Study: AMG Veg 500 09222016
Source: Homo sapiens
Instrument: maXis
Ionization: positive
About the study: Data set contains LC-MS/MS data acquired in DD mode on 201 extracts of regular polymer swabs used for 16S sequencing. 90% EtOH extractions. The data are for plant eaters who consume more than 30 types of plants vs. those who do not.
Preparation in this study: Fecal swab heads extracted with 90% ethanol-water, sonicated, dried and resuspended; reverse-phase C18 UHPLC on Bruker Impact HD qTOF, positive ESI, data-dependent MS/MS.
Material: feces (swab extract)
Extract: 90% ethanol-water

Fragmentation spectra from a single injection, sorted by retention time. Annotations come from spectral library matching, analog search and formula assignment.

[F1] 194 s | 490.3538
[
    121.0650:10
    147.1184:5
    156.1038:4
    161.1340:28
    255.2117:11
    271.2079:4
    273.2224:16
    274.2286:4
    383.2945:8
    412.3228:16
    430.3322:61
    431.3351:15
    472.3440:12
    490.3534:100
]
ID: Ion C29H48NO5+, likely [M+H]+ of C29H47NO5; structure open. Likely class: Steroids and steroid derivatives. Confidence 0.93.
Structure candidates for C29H47NO5 [M+H]+, most likely first: CC(=O)OC1CC(CO)CNC12OC1CC3C4CCC5CC(O)CCC5(C)C4CCC3(C)C1C2C (in silico) 0.15; CC(=O)OC1CCC2(C)C(CCC3C2CCC2(C)C3CC3OC4(NCC(CO)CC4O)C(C)C32)C1 (in silico) 0.03; none of these 0.82

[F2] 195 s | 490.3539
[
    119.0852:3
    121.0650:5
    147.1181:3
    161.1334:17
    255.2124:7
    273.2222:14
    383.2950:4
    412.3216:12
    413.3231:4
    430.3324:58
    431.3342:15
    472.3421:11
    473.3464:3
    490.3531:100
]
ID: Ion formula C29H48NO5+; adduct and structure open. Likely class: Steroids and steroid derivatives. Confidence 1.00.

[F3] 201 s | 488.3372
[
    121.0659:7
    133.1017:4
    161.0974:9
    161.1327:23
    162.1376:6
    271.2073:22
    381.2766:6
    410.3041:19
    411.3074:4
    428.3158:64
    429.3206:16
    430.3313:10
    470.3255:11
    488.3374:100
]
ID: Ion C29H46NO5+, likely [M+H]+ of C29H45NO5; structure open. Likely class: Steroids and steroid derivatives. Confidence 0.94.

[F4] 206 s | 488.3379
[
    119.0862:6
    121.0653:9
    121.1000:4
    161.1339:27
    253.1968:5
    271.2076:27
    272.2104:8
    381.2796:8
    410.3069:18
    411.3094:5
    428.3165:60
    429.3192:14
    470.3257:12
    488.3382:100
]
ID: Ion C29H46NO5+, likely [M+H]+ of C29H45NO5; structure open. Confidence 0.94.

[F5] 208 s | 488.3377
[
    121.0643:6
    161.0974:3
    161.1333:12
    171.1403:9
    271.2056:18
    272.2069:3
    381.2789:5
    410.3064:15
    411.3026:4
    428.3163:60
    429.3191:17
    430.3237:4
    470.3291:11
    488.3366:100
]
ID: Ion C29H46NO5+, likely [M+H]+ of C29H45NO5; structure open. Confidence 0.94.

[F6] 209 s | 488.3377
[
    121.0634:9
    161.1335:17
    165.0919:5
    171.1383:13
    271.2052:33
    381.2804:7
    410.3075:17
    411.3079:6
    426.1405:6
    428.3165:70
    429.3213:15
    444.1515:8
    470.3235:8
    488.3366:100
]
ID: Ion C29H46NO5+, likely [M+H]+ of C29H45NO5; structure open. Confidence 0.92.

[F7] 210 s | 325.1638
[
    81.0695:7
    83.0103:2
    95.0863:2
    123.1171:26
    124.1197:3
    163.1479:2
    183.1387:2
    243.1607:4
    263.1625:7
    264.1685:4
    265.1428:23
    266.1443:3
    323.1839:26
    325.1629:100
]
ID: Ion C15H26NaO6+, likely [M+Na]+ of C15H26O6; structure open. Confidence 0.98.
Structure candidates for C15H26O6 [M+Na]+, most likely first: 2,2-bis(acetyloxymethyl)heptyl acetate, CCCCCC(COC(C)=O)(COC(C)=O)COC(C)=O 0.08; (3,6-diacetyloxy-2,4-dimethylheptyl) acetate, CC(=O)OCC(C)C(OC(C)=O)C(C)CC(C)OC(C)=O 0.08; none of these 0.84

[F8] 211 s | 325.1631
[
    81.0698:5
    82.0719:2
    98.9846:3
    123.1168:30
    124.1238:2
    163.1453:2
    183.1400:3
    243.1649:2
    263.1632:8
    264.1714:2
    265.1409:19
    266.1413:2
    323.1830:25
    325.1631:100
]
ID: Ion C15H26NaO6+, likely [M+Na]+ of C15H26O6; structure open. Confidence 0.96.
Structure candidates for C15H26O6 [M+Na]+, most likely first: 2,2-bis(acetyloxymethyl)heptyl acetate, CCCCCC(COC(C)=O)(COC(C)=O)COC(C)=O 0.08; (3,6-diacetyloxy-2,4-dimethylheptyl) acetate, CC(=O)OCC(C)C(OC(C)=O)C(C)CC(C)OC(C)=O 0.08; none of these 0.84

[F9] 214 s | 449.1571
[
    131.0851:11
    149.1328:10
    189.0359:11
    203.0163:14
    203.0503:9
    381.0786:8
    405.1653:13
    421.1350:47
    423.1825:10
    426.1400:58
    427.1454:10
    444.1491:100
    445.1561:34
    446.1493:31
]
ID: Unassigned.

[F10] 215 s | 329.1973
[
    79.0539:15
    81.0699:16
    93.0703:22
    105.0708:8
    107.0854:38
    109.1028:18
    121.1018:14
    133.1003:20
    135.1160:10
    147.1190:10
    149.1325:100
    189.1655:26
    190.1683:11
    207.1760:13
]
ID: Ion C17H29O6+, likely [M+H]+ of C17H28O6; structure open. Confidence 0.91.

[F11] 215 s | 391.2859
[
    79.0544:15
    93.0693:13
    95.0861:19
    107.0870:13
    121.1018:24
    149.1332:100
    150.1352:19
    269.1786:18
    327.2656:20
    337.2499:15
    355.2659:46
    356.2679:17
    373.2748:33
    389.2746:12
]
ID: Ion formula C24H39O4+; adduct and structure open. Likely class: Steroids and steroid derivatives. Confidence 0.99.

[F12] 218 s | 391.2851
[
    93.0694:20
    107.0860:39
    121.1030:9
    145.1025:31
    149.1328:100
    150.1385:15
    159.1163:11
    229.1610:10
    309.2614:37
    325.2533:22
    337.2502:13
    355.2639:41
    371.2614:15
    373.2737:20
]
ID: [M+H]+ of C24H38O4. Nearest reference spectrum 12-Ketolithocholic acid, CC(CCC(=O)O)C1CCC2C3CCC4CC(O)CCC4(C)C3CC(=O)C12C; the fit is partial, so an isomer is as likely.

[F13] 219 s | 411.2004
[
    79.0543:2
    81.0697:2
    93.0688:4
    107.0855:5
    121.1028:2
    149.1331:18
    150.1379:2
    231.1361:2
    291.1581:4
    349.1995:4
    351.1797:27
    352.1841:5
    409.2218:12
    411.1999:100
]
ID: Ion C19H32NaO8+, likely [M+Na]+ of C19H32O8; structure open. Confidence 0.98.

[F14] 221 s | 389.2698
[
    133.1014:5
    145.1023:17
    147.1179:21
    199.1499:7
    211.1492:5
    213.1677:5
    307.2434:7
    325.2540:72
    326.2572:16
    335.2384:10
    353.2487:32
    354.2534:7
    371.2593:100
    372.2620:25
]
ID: Ion formula C24H37O4+; adduct and structure open. Confidence 1.00.

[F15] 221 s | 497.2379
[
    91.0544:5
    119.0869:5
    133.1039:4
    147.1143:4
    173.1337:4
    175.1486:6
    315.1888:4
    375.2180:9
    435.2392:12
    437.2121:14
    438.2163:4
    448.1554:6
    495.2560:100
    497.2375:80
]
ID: Unknown.

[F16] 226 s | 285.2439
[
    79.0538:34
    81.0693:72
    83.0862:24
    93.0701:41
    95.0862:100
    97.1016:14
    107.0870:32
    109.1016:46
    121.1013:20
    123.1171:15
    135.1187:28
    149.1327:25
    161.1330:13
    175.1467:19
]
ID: Ion formula C17H33O3+; adduct and structure open. Confidence 0.99.

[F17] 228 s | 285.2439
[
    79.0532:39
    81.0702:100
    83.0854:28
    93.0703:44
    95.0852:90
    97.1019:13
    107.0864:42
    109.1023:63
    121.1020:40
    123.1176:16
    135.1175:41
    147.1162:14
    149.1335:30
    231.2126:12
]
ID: Ion formula C17H33O3+; adduct and structure open. Confidence 0.99.

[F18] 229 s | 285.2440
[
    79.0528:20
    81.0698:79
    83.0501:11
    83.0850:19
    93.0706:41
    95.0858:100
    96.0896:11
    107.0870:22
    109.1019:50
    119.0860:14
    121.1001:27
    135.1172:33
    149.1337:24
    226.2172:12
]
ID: Ion formula C17H33O3+; adduct and structure open. Confidence 0.99.

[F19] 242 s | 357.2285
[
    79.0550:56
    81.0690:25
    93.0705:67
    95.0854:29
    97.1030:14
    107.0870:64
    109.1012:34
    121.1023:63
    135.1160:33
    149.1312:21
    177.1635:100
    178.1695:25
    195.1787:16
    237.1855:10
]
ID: Ion C19H33O6+, likely [M+H]+ of C19H32O6; structure open. Confidence 0.94.

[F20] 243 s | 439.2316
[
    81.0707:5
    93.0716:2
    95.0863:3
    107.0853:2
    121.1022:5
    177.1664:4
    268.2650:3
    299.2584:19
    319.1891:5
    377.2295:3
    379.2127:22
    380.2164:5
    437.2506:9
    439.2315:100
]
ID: Ion C21H36NaO8+, likely [M+Na]+ of C21H36O8; structure open. Confidence 0.98.

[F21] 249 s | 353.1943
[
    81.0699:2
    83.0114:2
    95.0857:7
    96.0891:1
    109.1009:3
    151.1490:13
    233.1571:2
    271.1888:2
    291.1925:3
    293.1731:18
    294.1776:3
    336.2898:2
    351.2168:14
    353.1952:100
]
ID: Ion C17H30NaO6+, likely [M+Na]+ of C17H30O6; structure open. Confidence 0.99.
Structure candidates for C17H30O6 [M+Na]+, most likely first: (3,7-diacetyloxy-2,8-dimethylnonan-5-yl) acetate, CC(=O)OC(CC(OC(C)=O)C(C)C)CC(OC(C)=O)C(C)C 0.11; 2,2-bis(acetyloxymethyl)nonyl acetate, CCCCCCCC(COC(C)=O)(COC(C)=O)COC(C)=O 0.11; none of these 0.78

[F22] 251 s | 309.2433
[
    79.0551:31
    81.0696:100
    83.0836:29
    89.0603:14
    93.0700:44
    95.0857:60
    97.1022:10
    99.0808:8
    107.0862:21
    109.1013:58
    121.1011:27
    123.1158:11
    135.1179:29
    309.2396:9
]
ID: Level 3: related to the [M+H-H2O]+ ion of Avocadene 1-acetate, C=CCCCCCCCCCCCC(O)CC(O)COC(C)=O, with -H2 (-2.0157 Da). 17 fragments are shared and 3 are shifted. That gives C19H33O3+. The link is tentative.

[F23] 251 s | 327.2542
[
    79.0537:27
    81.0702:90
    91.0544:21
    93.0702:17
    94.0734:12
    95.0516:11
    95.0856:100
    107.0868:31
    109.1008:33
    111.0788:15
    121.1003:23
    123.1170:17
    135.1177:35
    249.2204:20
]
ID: Ion C19H35O4+, likely [M+H]+ of C19H34O4; structure open. Likely class: Fatty Acyls. Confidence 0.80.
Structure candidates for C19H34O4 [M+H]+, most likely first: Avocadyne Acetate, C#CCCCCCCCCCCCC(O)CC(O)COC(C)=O 0.30; 1,2-dihydroxyheptadec-16-yn-4-yl acetate, C#CCCCCCCCCCCCC(CC(O)CO)OC(C)=O 0.05; none of these 0.65

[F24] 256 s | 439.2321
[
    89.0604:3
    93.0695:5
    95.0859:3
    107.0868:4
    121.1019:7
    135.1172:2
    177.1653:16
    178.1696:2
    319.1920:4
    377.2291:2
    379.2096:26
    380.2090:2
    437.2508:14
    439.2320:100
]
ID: Ion C21H36NaO8+, likely [M+Na]+ of C21H36O8; structure open. Confidence 0.95.

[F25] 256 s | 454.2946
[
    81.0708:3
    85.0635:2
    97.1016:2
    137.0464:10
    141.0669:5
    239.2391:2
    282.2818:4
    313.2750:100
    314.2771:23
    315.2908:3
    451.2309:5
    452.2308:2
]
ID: Fragments are those of a lysophosphatidylethanolamine. Mass fits LPE 16:0, C21H44NO7P, as [M+H]+. Branching and the place of the chain on the backbone are not determined.

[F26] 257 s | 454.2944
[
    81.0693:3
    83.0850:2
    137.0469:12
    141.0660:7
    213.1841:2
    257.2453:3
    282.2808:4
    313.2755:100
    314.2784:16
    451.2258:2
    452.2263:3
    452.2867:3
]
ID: LPE 16:0, C21H44NO7P, [M+H]+; lysophosphatidylethanolamine by its class-specific fragments.

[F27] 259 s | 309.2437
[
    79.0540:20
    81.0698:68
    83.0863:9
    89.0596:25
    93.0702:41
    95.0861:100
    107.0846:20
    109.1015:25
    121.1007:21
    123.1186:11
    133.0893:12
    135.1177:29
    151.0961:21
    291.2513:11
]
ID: Ion formula C19H33O3+; adduct and structure open. Confidence 1.00.

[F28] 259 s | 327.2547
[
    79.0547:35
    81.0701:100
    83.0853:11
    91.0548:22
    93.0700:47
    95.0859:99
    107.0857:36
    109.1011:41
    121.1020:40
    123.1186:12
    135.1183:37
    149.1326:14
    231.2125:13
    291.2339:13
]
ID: Ion C19H35O4+, likely [M+H]+ of C19H34O4; structure open. Likely class: Fatty Acyls. Confidence 0.82.
Structure candidates for C19H34O4 [M+H]+, most likely first: Avocadyne Acetate, C#CCCCCCCCCCCCC(O)CC(O)COC(C)=O 0.30; 1,2-dihydroxyheptadec-16-yn-4-yl acetate, C#CCCCCCCCCCCCC(CC(O)CO)OC(C)=O 0.05; none of these 0.65

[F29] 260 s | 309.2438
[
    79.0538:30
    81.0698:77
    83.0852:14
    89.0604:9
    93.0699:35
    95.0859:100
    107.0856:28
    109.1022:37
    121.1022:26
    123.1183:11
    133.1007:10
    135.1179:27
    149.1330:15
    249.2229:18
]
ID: Ion formula C19H33O3+; adduct and structure open. Confidence 1.00.

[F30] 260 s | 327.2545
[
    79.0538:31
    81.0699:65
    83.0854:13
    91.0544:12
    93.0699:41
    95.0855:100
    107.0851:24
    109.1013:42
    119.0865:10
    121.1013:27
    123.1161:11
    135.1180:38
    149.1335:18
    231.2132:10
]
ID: Ion C19H35O4+, likely [M+H]+ of C19H34O4; structure open. Confidence 0.82.
Structure candidates for C19H34O4 [M+H]+, most likely first: Avocadyne Acetate, C#CCCCCCCCCCCCC(O)CC(O)COC(C)=O 0.30; 1,2-dihydroxyheptadec-16-yn-4-yl acetate, C#CCCCCCCCCCCCC(CC(O)CO)OC(C)=O 0.05; none of these 0.65

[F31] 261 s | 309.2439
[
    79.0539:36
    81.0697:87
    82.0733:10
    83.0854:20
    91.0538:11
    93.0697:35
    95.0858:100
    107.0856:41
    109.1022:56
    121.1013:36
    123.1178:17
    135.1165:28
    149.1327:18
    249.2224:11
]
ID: Ion formula C19H33O3+; adduct and structure open. Confidence 1.00.

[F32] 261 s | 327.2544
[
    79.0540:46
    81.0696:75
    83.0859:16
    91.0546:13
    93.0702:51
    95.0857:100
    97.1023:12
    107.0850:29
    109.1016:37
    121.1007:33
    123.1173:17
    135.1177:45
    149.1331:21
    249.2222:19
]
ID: Ion C19H35O4+, likely [M+H]+ of C19H34O4; structure open. Confidence 0.82.
Structure candidates for C19H34O4 [M+H]+, most likely first: Avocadyne Acetate, C#CCCCCCCCCCCCC(O)CC(O)COC(C)=O 0.30; 1,2-dihydroxyheptadec-16-yn-4-yl acetate, C#CCCCCCCCCCCCC(CC(O)CO)OC(C)=O 0.05; none of these 0.65

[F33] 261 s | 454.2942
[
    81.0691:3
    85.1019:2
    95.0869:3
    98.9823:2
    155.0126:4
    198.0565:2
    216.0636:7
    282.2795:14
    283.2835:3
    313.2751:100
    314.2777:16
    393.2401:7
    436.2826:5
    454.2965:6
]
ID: [M+H]+ of LPE 16:0, C21H44NO7P (rule-based lipid annotation).
